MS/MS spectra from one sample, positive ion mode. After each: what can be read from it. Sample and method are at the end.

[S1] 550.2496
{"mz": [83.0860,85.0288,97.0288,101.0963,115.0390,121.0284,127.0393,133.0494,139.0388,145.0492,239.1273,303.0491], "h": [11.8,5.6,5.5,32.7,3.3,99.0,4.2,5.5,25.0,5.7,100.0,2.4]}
Tentative composition C24H40NO13+. (p = 0.79). RT = 4.8 min.
Peaks: 83.0860 C6H11+ | 85.0288 C4H5O2+ | 97.0288 C5H5O2+ | 101.0963 C6H13O+ | 121.0284 C7H5O2+ | 127.0393 C6H7O3+ | 133.0494 C5H9O4+ | 139.0388 C7H7O3+ | 145.0492 C6H9O4+ | 239.1273 C13H19O4+

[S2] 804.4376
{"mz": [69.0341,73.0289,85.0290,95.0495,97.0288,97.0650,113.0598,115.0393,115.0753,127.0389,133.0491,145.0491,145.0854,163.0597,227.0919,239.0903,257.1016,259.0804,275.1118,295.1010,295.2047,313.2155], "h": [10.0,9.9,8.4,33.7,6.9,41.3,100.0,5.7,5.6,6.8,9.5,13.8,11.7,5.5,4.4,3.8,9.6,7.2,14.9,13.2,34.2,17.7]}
Ion C39H66NO16+, likely [M+NH4]+ of C39H62O16; structure open. Likely class: Steroids and steroid derivatives. (p = 0.96). RT = 4.8 min.
Peaks: 69.0341 C4H5O+ | 73.0289 C3H5O2+ | 85.0290 C4H5O2+ | 95.0495 C6H7O+ | 97.0288 C5H5O2+ | 97.0650 C6H9O+ | 113.0598 C6H9O2+ | 115.0393 C5H7O3+ | 115.0753 C6H11O2+ | 127.0389 C6H7O3+ | 133.0491 C5H9O4+ | 145.0491 C6H9O4+ | 145.0854 C7H13O3+ | 163.0597 C6H11O5+ | 227.0919 C11H15O5+ | 257.1016 C12H17O6+ | 259.0804 C11H15O7+ | 275.1118 C12H19O7+ | 295.1010 C21H13NO+• | 295.2047 C21H27O+ | 313.2155 C21H29O2+

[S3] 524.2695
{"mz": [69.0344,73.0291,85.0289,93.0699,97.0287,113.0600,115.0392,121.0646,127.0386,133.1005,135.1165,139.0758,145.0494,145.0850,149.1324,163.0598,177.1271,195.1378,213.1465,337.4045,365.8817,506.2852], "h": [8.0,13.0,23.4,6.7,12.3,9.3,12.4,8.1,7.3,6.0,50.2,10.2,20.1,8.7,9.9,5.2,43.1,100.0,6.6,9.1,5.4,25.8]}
Ion C23H42NO12+, likely [M+NH4]+ of C23H38O12; structure open. (p = 0.95). RT = 4.8 min.
Ranked candidates for C23H38O12 [M+NH4]+: 0.08 CCC=CCC1C(CC(=O)O)CCC1OC1OC(COC2OCC(O)(CO)C2O)C(O)C(O)C1O (in silico) | 0.04 CCC=CCC1C(CC(=O)O)CCC1OC1OC(CO)C(O)C(O)C1OC1OCC(O)(CO)C1O (in silico) | 0.88 something else
Peaks: 69.0344 C4H5O+ | 73.0291 C3H5O2+ | 85.0289 C4H5O2+ | 93.0699 C7H9+ | 97.0287 C5H5O2+ | 113.0600 C6H9O2+ | 115.0392 C5H7O3+ | 121.0646 C8H9O+ | 127.0386 C6H7O3+ | 133.1005 C10H13+ | 135.1165 C10H15+ | 139.0758 C8H11O2+ | 145.0494 C6H9O4+ | 149.1324 C11H17+ | 163.0598 C6H11O5+ | 177.1271 C12H17O+ | 195.1378 C12H19O2+

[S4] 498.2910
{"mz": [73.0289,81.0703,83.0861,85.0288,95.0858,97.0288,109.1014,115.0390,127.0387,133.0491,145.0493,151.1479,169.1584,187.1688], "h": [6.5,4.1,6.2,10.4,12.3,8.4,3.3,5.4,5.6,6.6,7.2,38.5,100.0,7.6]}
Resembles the [M+NH4]+ spectrum of a known compound (CC(O)C=CC1C(C)CC(OC2OC(COC3OCC(O)(CO)C3O)C(O)C(O)C2O)CC1(C)C, m/z 524.3065); the precursor differs by -C2H2. So [M+NH4]+ of C22H40O11. The formula is firmer than the structure. RT = 4.9 min.
Peaks: 81.0703 C6H9+ | 83.0861 C6H11+ | 85.0288 C4H5O2+ | 95.0858 C7H11+ | 97.0288 C5H5O2+ | 109.1014 C8H13+ | 115.0390 C5H7O3+ | 127.0387 C6H7O3+ | 133.0491 C5H9O4+ | 145.0493 C6H9O4+ | 151.1479 C11H19+ | 169.1584 C11H21O+ | 187.1688 C11H23O2+

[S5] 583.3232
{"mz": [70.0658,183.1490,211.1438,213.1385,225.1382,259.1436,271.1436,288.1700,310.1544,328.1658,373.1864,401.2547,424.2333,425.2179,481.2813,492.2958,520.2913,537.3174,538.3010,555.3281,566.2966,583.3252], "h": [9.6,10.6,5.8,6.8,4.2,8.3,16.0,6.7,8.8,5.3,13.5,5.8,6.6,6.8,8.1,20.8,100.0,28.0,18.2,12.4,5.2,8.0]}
Ion C30H43N6O6+, likely [M+H]+ of C30H42N6O6; structure open. Likely class: Carboxylic acids and derivatives. (p = 0.94). RT = 4.9 min.
Peaks: 70.0658 C4H8N+ | 183.1490 C10H19N2O+ | 211.1438 C11H19N2O2+ | 213.1385 C14H17N2+ | 225.1382 C15H17N2+ | 259.1436 C15H19N2O2+ | 271.1436 C16H19N2O2+ | 288.1700 C16H22N3O2+ | 310.1544 C18H20N3O2+ | 328.1658 C18H22N3O3+ | 373.1864 C19H25N4O4+ | 401.2547 C22H33N4O3+ | 424.2333 C23H30N5O3+ | 425.2179 C23H29N4O4+ | 481.2813 C27H37N4O4+ | 492.2958 C28H38N5O3+ | 520.2913 C29H38N5O4+ | 537.3174 C29H41N6O4+ | 538.3010 C29H40N5O5+ | 555.3281 C29H43N6O5+ | 566.2966 C30H40N5O6+ | 583.3252 C30H43N6O6+ (precursor)

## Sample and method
Species: Stapelia
Instrument: Orbitrap Fusion
Run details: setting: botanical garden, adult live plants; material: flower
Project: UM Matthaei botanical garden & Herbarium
